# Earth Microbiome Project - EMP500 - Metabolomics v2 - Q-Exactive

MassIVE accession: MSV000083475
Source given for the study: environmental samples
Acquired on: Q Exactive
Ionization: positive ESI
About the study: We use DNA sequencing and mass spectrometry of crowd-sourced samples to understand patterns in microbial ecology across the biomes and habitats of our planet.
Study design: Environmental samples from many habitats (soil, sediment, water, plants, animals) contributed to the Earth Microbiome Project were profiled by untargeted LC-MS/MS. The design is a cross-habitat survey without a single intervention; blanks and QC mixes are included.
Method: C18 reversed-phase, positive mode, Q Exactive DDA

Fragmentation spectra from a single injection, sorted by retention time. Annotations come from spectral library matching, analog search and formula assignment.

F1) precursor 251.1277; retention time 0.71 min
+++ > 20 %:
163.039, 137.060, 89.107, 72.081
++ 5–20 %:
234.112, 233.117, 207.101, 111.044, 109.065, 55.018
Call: Likely formula C14H18O4 ([M+H]+, ion C14H19O4+). Confidence 0.91.
Assigned peaks: 233.117 = C14H17O3+ loss of H2O; 207.101 = C12H15O3+ loss of C2H4O; 163.039 = C9H7O3+ loss of C5H12O; 137.060 = C8H9O2+ loss of C6H10O2; 111.044 = C6H7O2+ loss of C8H12O2; 109.065 = C7H9O+ loss of C7H10O3; 55.018 = C3H3O+ loss of C11H16O3
Ranked candidates for C14H18O4 [M+H]+: 1-(3,4-dihydroxyphenyl)-5-hydroxyoct-1-en-3-one, CCCC(O)CC(=O)C=Cc1ccc(O)c(O)c1, p=38%; 1-(3,4-dihydroxyphenyl)-8-hydroxyoct-1-en-3-one, O=C(C=Cc1ccc(O)c(O)c1)CCCCCO, p=3%; not listed, p=59%

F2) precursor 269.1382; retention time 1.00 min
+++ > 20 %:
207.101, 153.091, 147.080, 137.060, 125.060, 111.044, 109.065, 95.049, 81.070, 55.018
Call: The ion is C14H21O5+. Confidence 0.97.
Assigned peaks: 207.101 = C12H15O3+ loss of C2H6O2; 153.091 = C9H13O2+ loss of C5H8O3; 147.080 = C10H11O+ loss of C4H10O4; 137.060 = C8H9O2+ loss of C6H12O3; 125.060 = C7H9O2+ loss of C7H12O3; 111.044 = C6H7O2+ loss of C8H14O3; 109.065 = C7H9O+ loss of C7H12O4; 95.049 = C6H7O+ loss of C8H14O4; 81.070 = C6H9+ loss of C8H12O5; 55.018 = C3H3O+

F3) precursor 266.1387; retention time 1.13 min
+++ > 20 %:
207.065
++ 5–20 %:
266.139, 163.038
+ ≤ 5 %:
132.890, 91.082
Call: The ion is C14H20NO4+. Confidence 0.97.
Assigned peaks: 266.139 = C14H20NO4+ (precursor); 207.065 = C11H11O4+ loss of C3H9N; 163.038 = C9H7O3+ loss of C5H13NO

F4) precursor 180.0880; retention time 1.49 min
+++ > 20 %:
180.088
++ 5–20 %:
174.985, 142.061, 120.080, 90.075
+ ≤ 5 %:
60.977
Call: No confident match or formula.

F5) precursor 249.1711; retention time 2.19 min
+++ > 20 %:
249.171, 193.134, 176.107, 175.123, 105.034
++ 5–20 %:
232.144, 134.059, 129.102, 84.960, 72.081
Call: Likely formula C13H20N4O ([M+H]+, ion C13H21N4O+). Class: Benzene and substituted derivatives. Confidence 0.94.
Assigned peaks: 249.171 = C13H21N4O+ (precursor); 232.144 = C13H18N3O+ loss of NH3; 193.134 = C11H17N2O+ loss of C2H4N2; 176.107 = C11H14NO+ loss of C2H7N3; 175.123 = C11H15N2+ loss of C2H6N2O; 134.059 = C8H8NO+ loss of C5H13N3; 129.102 = C6H13N2O+ loss of C7H8N2; 105.034 = C7H5O+ loss of C6H16N4; 72.081 = C4H10N+ loss of C9H11N3O

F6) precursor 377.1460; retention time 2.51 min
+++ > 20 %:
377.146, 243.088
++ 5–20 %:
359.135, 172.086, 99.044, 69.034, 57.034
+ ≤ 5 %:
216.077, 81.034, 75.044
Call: Putatively Riboflavin (C17H20N4O6, [M+H]+): Cc1cc2nc3c(=O)[nH]c(=O)nc-3n(CC(O)C(O)C(O)CO)c2cc1C.
Assigned peaks: 377.146 = C17H21N4O6+ (precursor); 359.135 = C17H19N4O5+ loss of H2O; 243.088 = C12H11N4O2+ from *n1c2nc(=O)[nH]c(=O)c-2nc2cc(C)c(C)cc21; 216.077 = C11H10N3O2+ loss of C6H11NO4; 172.086 = C10H10N3+; 99.044 = C5H7O2+; 81.034 = C5H5O+; 75.044 = C3H7O2+; 69.034 = C4H5O+; 57.034 = C3H5O+

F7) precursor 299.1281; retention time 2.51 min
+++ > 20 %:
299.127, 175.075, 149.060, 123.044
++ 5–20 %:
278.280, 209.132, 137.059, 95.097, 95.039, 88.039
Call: The ion is C18H19O4+. Confidence 1.00.
Assigned peaks: 299.127 = C18H19O4+ (precursor); 209.132 = C16H17+ loss of C2H2O4; 175.075 = C11H11O2+ loss of C7H8O2; 149.060 = C9H9O2+ loss of C9H10O2; 137.059 = C8H9O2+ loss of C10H10O2; 123.044 = C7H7O2+ loss of C11H12O2

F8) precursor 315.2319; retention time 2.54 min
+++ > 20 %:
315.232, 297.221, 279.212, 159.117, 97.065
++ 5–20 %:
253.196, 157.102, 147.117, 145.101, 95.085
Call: The ion is C21H31O2+. Confidence 1.00.
Assigned peaks: 315.232 = C21H31O2+ (precursor); 297.221 = C21H29O+ loss of H2O; 253.196 = C19H25+ loss of C2H6O2; 159.117 = C12H15+ loss of C9H16O2; 157.102 = C12H13+ loss of C9H18O2; 147.117 = C11H15+ loss of C10H16O2; 145.101 = C11H13+ loss of C10H18O2; 97.065 = C6H9O+; 95.085 = C7H11+
Ranked candidates for C21H30O2 [M+H]+: C=CC1C2=CCC3C4CCC(=O)C4(C)CCC3C2(C)CCC1O, p=7%; 16-Dehydropregnenolone, CC(=O)C1=CCC2C3CC=C4CC(O)CCC4(C)C3CCC12C, p=7%; CC12CCC3C(CC=C4CC(O)CCC43C)C1CCC2=CC=O, p=6%; C=CC1=C2CC(O)CCC2(C)C2CCC3(C)C(=O)CCC3C2C1, p=5%; CC(=O)C1=CCC2C3CCC4CC5OC5CC4(C)C3CCC12C, p=5%; not listed, p=70%

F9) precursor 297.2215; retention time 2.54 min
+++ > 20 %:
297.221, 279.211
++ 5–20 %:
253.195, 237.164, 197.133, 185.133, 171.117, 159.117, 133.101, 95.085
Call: The ion is C21H29O+. Confidence 1.00. Possibly an in-source product of F8.
Assigned peaks: 297.221 = C21H29O+ (precursor); 279.211 = C21H27+ loss of H2O; 253.195 = C19H25+ loss of C2H4O; 237.164 = C18H21+ loss of C3H8O; 197.133 = C15H17+ loss of C6H12O; 185.133 = C14H17+ loss of C7H12O; 171.117 = C13H15+ loss of C8H14O; 159.117 = C12H15+ loss of C9H14O; 95.085 = C7H11+

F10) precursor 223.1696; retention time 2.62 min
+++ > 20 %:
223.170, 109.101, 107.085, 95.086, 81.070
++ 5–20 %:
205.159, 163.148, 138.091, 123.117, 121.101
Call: The ion is C14H23O2+. Confidence 0.99.
Assigned peaks: 223.170 = C14H23O2+ (precursor); 205.159 = C14H21O+ loss of H2O; 163.148 = C12H19+ loss of C2H4O2; 123.117 = C9H15+ loss of C5H8O2; 109.101 = C8H13+ loss of C6H10O2; 107.085 = C8H11+ loss of C6H12O2; 95.086 = C7H11+ loss of C7H12O2; 81.070 = C6H9+ loss of C8H14O2

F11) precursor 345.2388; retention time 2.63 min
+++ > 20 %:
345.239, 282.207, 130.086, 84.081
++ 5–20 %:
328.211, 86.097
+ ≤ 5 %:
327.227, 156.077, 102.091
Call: Likely formula C17H32N2O5 ([M+H]+, ion C17H33N2O5+). Confidence 0.84.
Assigned peaks: 345.239 = C17H33N2O5+ (precursor); 328.211 = C17H30NO5+ loss of NH3; 327.227 = C17H31N2O4+ loss of H2O; 282.207 = C16H28NO3+ loss of CH5NO2; 130.086 = C6H12NO2+; 86.097 = C5H12N+; 84.081 = C5H10N+
Ranked candidates for C17H32N2O5 [M+H]+: NCCCCC(NC(=O)CCCCCCCCCC(=O)O)C(=O)O (in silico), p=14%; NC(CCCCNC(=O)CCCCCCCCCC(=O)O)C(=O)O (in silico), p=3%; COC(=O)CCCCCCCCC(=O)NC(CCCCN)C(=O)O (in silico), p=3%; not listed, p=80%

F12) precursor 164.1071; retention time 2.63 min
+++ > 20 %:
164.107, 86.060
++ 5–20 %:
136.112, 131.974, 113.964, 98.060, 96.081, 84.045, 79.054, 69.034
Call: The ion is C10H14NO+. Confidence 0.99.
Assigned peaks: 164.107 = C10H14NO+ (precursor); 136.112 = C9H14N+ loss of CO; 98.060 = C5H8NO+ loss of C5H6; 96.081 = C6H10N+ loss of C4H4O; 86.060 = C4H8NO+ loss of C6H6; 84.045 = C4H6NO+ loss of C6H8; 79.054 = C6H7+ loss of C4H7NO; 69.034 = C4H5O+ loss of C6H9N

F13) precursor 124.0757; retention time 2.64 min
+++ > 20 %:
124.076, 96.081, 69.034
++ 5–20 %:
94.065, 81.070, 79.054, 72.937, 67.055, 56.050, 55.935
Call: The ion is C7H10NO+. Confidence 1.00.
Assigned peaks: 124.076 = C7H10NO+ (precursor); 96.081 = C6H10N+ loss of CO; 94.065 = C6H8N+ loss of CH2O; 81.070 = C6H9+ loss of HNCO; 79.054 = C6H7+ loss of CH3NO; 69.034 = C4H5O+ loss of C3H5N; 67.055 = C5H7+ loss of C2H3NO; 56.050 = C3H6N+ loss of C4H4O

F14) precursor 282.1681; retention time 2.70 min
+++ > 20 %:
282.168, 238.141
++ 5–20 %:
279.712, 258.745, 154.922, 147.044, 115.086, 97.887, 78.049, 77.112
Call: Unassigned.

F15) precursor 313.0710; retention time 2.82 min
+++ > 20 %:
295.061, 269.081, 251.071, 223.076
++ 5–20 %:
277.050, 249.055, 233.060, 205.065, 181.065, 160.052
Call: Level 3: C17H12O6 | [M+H]+ | 4-(3,4-dihydroxyphenyl)-6,7-dihydroxynaphthalene-2-carboxylic acid or isomer | O=C(O)c1cc(-c2ccc(O)c(O)c2)c2cc(O)c(O)cc2c1.
Assigned peaks: 295.061 = C17H11O5+ loss of H2O; 277.050 = C17H9O4+ loss of 2 H2O; 269.081 = C16H13O4+ loss of CO2; 251.071 = C16H11O3+ loss of CH2O3; 249.055 = C16H9O3+ loss of CH2O2 + H2O; 233.060 = C16H9O2+ loss of CH4O4; 223.076 = C15H11O2+ loss of C2H2O4; 205.065 = C15H9O+ loss of C2H4O5; 181.065 = C13H9O+ loss of C4H4O5; 160.052 = C10H8O2+•

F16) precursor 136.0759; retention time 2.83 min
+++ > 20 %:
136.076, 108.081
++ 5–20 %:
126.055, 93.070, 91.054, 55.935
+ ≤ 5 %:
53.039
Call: The ion is C8H10NO+. Confidence 1.00.
Assigned peaks: 136.076 = C8H10NO+ (precursor); 108.081 = C7H10N+ loss of CO; 93.070 = C7H9+ loss of HNCO; 91.054 = C7H7+ loss of CH3NO; 53.039 = C4H5+ loss of C4H5NO

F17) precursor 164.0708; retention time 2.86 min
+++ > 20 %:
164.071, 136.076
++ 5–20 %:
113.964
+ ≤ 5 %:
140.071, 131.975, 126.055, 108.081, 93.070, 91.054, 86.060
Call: The ion is C9H10NO2+. Confidence 0.99.
Assigned peaks: 164.071 = C9H10NO2+ (precursor); 136.076 = C8H10NO+ loss of CO

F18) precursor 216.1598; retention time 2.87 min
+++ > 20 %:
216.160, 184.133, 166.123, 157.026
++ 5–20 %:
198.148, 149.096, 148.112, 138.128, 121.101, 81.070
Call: Likely formula C11H21NO3 ([M+H]+, ion C11H22NO3+). Confidence 0.90.
Assigned peaks: 216.160 = C11H22NO3+ (precursor); 198.148 = C11H20NO2+ loss of H2O; 184.133 = C10H18NO2+ loss of CH4O; 166.123 = C10H16NO+ loss of CH6O2; 149.096 = C10H13O+ loss of CH9NO2; 148.112 = C10H14N+ loss of CH8O3; 138.128 = C9H16N+ loss of C2H6O3; 81.070 = C6H9+ loss of C5H13NO3

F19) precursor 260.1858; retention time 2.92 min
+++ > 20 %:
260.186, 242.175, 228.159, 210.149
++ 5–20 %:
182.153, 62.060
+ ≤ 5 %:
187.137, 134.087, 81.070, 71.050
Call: The ion is C13H26NO4+. Confidence 0.99.
Assigned peaks: 260.186 = C13H26NO4+ (precursor); 242.175 = C13H24NO3+ loss of H2O; 228.159 = C12H22NO3+ loss of CH4O; 210.149 = C12H20NO2+ loss of CH6O2; 81.070 = C6H9+ loss of C7H17NO4; 71.050 = C4H7O+ loss of C9H19NO3; 62.060 = C2H8NO+ loss of C11H18O3

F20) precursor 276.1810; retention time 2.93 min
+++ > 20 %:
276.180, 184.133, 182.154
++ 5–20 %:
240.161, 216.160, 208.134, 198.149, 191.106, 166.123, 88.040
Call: Likely formula C13H25NO5 ([M+H]+, ion C13H26NO5+). Confidence 0.93.
Assigned peaks: 276.180 = C13H26NO5+ (precursor); 216.160 = C11H22NO3+ loss of C2H4O2; 208.134 = C12H18NO2+ loss of CH8O3; 198.149 = C11H20NO2+ loss of C2H6O3; 191.106 = C12H15O2+ loss of CH11NO3; 184.133 = C10H18NO2+ loss of C3H8O3; 182.154 = C11H20NO+ loss of C2H6O4; 166.123 = C10H16NO+ loss of C3H10O4; 88.040 = C3H6NO2+ loss of C10H20O3

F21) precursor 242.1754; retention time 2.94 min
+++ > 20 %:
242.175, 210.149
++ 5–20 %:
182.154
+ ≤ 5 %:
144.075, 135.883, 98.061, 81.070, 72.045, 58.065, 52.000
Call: The ion is C13H24NO3+. Confidence 0.99.
Assigned peaks: 242.175 = C13H24NO3+ (precursor); 210.149 = C12H20NO2+ loss of CH4O; 182.154 = C11H20NO+ loss of C2H4O2; 98.061 = C5H8NO+ loss of C8H16O2; 81.070 = C6H9+ loss of C7H15NO3; 72.045 = C3H6NO+ loss of C10H18O2; 58.065 = C3H8N+ loss of C10H16O3

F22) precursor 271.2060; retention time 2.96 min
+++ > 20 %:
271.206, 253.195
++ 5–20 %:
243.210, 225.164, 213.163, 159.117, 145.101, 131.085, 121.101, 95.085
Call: The ion is C19H27O+. Confidence 1.00.
Assigned peaks: 271.206 = C19H27O+ (precursor); 253.195 = C19H25+ loss of H2O; 243.210 = C18H27+ loss of CO; 225.164 = C17H21+ loss of C2H6O; 213.163 = C16H21+ loss of C3H6O; 159.117 = C12H15+ loss of C7H12O; 145.101 = C11H13+ loss of C8H14O; 131.085 = C10H11+ loss of C9H16O; 95.085 = C7H11+ loss of C12H16O

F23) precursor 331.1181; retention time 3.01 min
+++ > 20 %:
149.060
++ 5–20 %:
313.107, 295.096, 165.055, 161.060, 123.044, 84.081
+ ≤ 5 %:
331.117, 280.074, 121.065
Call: Likely formula C18H18O6 ([M+H]+, ion C18H19O6+). Class: Furanoid lignans. Confidence 0.99.
Assigned peaks: 331.117 = C18H19O6+ (precursor); 313.107 = C18H17O5+ loss of H2O; 295.096 = C18H15O4+ loss of 2 H2O; 165.055 = C9H9O3+ loss of C9H10O3; 161.060 = C10H9O2+ loss of C8H10O4; 149.060 = C9H9O2+ loss of C9H10O4; 123.044 = C7H7O2+
Ranked candidates for C18H18O6 [M+H]+: 3,4-bis[(3,4-dihydroxyphenyl)methyl]oxolan-2-one, O=C1OCC(Cc2ccc(O)c(O)c2)C1Cc1ccc(O)c(O)c1, p=13%; O=C1OCC(Cc2cc(O)cc(O)c2)C1Cc1cc(O)cc(O)c1 (in silico), p=6%; not listed, p=81%

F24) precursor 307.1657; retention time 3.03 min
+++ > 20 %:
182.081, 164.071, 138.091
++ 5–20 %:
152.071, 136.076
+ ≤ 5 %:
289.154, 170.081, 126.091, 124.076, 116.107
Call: The ion is C16H23N2O4+. Confidence 0.99.
Assigned peaks: 182.081 = C9H12NO3+ loss of C7H11NO; 170.081 = C8H12NO3+ loss of C8H11NO; 164.071 = C9H10NO2+ loss of C7H13NO2; 152.071 = C8H10NO2+ loss of C8H13NO2; 138.091 = C8H12NO+ loss of C8H11NO3; 136.076 = C8H10NO+ loss of C8H13NO3

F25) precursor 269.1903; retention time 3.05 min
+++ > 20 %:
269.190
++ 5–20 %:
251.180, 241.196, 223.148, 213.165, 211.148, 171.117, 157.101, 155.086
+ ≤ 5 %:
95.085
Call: The ion is C19H25O+. Confidence 1.00.
Assigned peaks: 269.190 = C19H25O+ (precursor); 251.180 = C19H23+ loss of H2O; 241.196 = C18H25+ loss of CO; 223.148 = C17H19+ loss of C2H6O; 213.165 = C16H21+ loss of C3H4O; 211.148 = C16H19+ loss of C3H6O; 171.117 = C13H15+ loss of C6H10O; 157.101 = C12H13+ loss of C7H12O; 155.086 = C12H11+ loss of C7H14O; 95.085 = C7H11+ loss of C12H14O

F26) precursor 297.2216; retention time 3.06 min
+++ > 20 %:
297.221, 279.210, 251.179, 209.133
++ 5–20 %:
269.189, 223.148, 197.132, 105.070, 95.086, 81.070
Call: The ion is C21H29O+. Class: Steroids and steroid derivatives. Confidence 1.00.
Assigned peaks: 297.221 = C21H29O+ (precursor); 279.210 = C21H27+ loss of H2O; 269.189 = C19H25O+ loss of C2H4; 251.179 = C19H23+ loss of C2H6O; 223.148 = C17H19+ loss of C4H10O; 209.133 = C16H17+ loss of C5H12O; 197.132 = C15H17+ loss of C6H12O; 105.070 = C8H9+ loss of C13H20O; 95.086 = C7H11+; 81.070 = C6H9+

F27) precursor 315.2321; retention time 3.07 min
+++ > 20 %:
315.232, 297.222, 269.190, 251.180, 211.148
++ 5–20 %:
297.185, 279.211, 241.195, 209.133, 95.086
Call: The ion is C21H31O2+. Confidence 1.00.
Assigned peaks: 315.232 = C21H31O2+ (precursor); 297.222 = C21H29O+ loss of H2O; 279.211 = C21H27+ loss of 2 H2O; 269.190 = C19H25O+ loss of C2H6O; 251.180 = C19H23+ loss of C2H8O2; 241.195 = C18H25+ loss of C3H6O2; 211.148 = C16H19+ loss of C5H12O2; 95.086 = C7H11+

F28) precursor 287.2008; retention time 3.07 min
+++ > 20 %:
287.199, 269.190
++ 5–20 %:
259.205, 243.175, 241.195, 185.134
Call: Likely formula C19H26O2 ([M+H]+, ion C19H27O2+). Confidence 0.83.
Assigned peaks: 287.199 = C19H27O2+ (precursor); 269.190 = C19H25O+ loss of H2O; 259.205 = C18H27O+ loss of CO; 243.175 = C17H23O+ loss of C2H4O; 241.195 = C18H25+ loss of CH2O2

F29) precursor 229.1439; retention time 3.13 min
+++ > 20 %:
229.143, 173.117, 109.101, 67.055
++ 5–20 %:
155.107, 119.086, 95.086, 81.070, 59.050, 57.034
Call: Likely formula C12H20O4 ([M+H]+, ion C12H21O4+). Confidence 0.98.
Assigned peaks: 229.143 = C12H21O4+ (precursor); 173.117 = C9H17O3+ loss of C3H4O; 155.107 = C9H15O2+ loss of C3H6O2; 119.086 = C9H11+ loss of C3H10O4; 109.101 = C8H13+ loss of C4H8O4; 95.086 = C7H11+ loss of C5H10O4; 81.070 = C6H9+ loss of C6H12O4; 67.055 = C5H7+ loss of C7H14O4; 59.050 = C3H7O+ loss of C9H14O3; 57.034 = C3H5O+ loss of C9H16O3

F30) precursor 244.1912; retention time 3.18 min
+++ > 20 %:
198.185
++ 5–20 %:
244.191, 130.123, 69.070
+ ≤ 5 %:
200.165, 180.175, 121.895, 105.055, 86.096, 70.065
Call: Likely formula C13H25NO3 ([M+H]+, ion C13H26NO3+). Confidence 0.98.
Assigned peaks: 244.191 = C13H26NO3+ (precursor); 200.165 = C11H22NO2+ loss of C2H4O; 198.185 = C12H24NO+ loss of CH2O2; 180.175 = C12H22N+ loss of CH2O2 + H2O; 130.123 = C7H16NO+ loss of C6H10O2; 86.096 = C5H12N+ loss of C8H14O3; 69.070 = C5H9+ loss of C8H17NO3

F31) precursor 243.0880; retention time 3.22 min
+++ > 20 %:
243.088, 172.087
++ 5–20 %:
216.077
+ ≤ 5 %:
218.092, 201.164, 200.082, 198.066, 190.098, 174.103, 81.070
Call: [M+H]+ of lumichrome (C12H10N4O2); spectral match. O=c1[nH]c(=O)c2nc3cc(C)c(C)cc3nc2[nH]1.
Assigned peaks: 243.088 = C12H11N4O2+ (precursor); 216.077 = C11H10N3O2+ loss of HCN; 200.082 = C11H10N3O+ loss of HNCO; 198.066 = C11H8N3O+ loss of CH3NO; 172.087 = C10H10N3+ loss of C2HNO2

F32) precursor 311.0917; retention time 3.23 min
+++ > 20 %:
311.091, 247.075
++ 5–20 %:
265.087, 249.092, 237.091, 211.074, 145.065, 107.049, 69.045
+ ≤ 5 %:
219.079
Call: Likely formula C18H14O5 ([M+H]+, ion C18H15O5+). Confidence 0.95.
Assigned peaks: 311.091 = C18H15O5+ (precursor); 265.087 = C17H13O3+ loss of CH2O2; 249.092 = C17H13O2+ loss of CH2O3; 247.075 = C17H11O2+ loss of CH2O2 + H2O; 237.091 = C16H13O2+ loss of C2H2O3; 145.065 = C10H9O+ loss of C8H6O4; 107.049 = C7H7O+

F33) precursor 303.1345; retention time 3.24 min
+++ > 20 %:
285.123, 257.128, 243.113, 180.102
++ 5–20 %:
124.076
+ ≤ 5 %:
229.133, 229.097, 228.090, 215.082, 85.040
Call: Best ion formula, uncertain: C16H19N2O4+. Confidence 0.53.
Assigned peaks: 285.123 = C16H17N2O3+ loss of H2O; 257.128 = C15H17N2O2+ loss of CH2O2; 243.113 = C14H15N2O2+ loss of C2H4O2; 180.102 = C10H14NO2+ loss of C6H5NO2; 124.076 = C7H10NO+ loss of C9H9NO3

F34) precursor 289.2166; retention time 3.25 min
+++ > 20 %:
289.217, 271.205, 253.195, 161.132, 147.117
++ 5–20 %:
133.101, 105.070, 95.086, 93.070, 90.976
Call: The ion is C19H29O2+. Confidence 1.00.
Assigned peaks: 289.217 = C19H29O2+ (precursor); 271.205 = C19H27O+ loss of H2O; 253.195 = C19H25+ loss of 2 H2O; 161.132 = C12H17+ loss of C7H12O2; 147.117 = C11H15+ loss of C8H14O2; 105.070 = C8H9+ loss of C11H20O2; 95.086 = C7H11+ loss of C12H18O2; 93.070 = C7H9+ loss of C12H20O2

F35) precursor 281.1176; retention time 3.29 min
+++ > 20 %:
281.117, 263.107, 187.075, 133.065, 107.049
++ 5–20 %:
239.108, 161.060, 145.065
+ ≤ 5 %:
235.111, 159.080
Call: The ion is C18H17O3+. Confidence 1.00.
Assigned peaks: 281.117 = C18H17O3+ (precursor); 263.107 = C18H15O2+ loss of H2O; 239.108 = C16H15O2+ loss of C2H2O; 187.075 = C12H11O2+ loss of C6H6O; 161.060 = C10H9O2+ loss of C8H8O; 159.080 = C11H11O+ loss of C7H6O2; 145.065 = C10H9O+ loss of C8H8O2; 133.065 = C9H9O+ loss of C9H8O2; 107.049 = C7H7O+ loss of C11H10O2

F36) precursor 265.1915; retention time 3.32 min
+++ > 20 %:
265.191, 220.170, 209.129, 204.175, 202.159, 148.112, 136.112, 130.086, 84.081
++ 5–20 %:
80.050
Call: Best ion formula, uncertain: C15H25N2O2+. Confidence 0.79.
Assigned peaks: 265.191 = C15H25N2O2+ (precursor); 220.170 = C14H22NO+ loss of CH3NO; 209.129 = C11H17N2O2+ loss of C4H8; 204.175 = C14H22N+ loss of CH3NO2; 202.159 = C14H20N+ loss of CH5NO2; 148.112 = C10H14N+ loss of C5H11NO2; 136.112 = C9H14N+ loss of C6H11NO2; 130.086 = C6H12NO2+ loss of C9H13N; 84.081 = C5H10N+ loss of C10H15NO2; 80.050 = C5H6N+ loss of C10H19NO2

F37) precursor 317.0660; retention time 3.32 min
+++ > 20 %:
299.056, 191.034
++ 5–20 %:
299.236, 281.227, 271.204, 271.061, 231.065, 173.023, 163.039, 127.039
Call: The ion is C16H13O7+. Confidence 1.00.
Assigned peaks: 299.056 = C16H11O6+ loss of H2O; 271.061 = C15H11O5+ loss of CH2O2; 231.065 = C13H11O4+ loss of C3H2O3; 191.034 = C10H7O4+ loss of C6H6O3; 163.039 = C9H7O3+ loss of C7H6O4; 127.039 = C6H7O3+ loss of C10H6O4

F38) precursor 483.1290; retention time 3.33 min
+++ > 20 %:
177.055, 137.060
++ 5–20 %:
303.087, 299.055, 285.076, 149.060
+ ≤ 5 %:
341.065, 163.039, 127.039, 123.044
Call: Likely formula C25H22O10 ([M+H]+, ion C25H23O10+). Confidence 0.96.
Assigned peaks: 341.065 = C18H13O7+ loss of C7H10O3; 303.087 = C16H15O6+ loss of C9H8O4; 299.055 = C16H11O6+ loss of C9H12O4; 285.076 = C16H13O5+ loss of C9H10O5; 177.055 = C10H9O3+; 149.060 = C9H9O2+; 137.060 = C8H9O2+
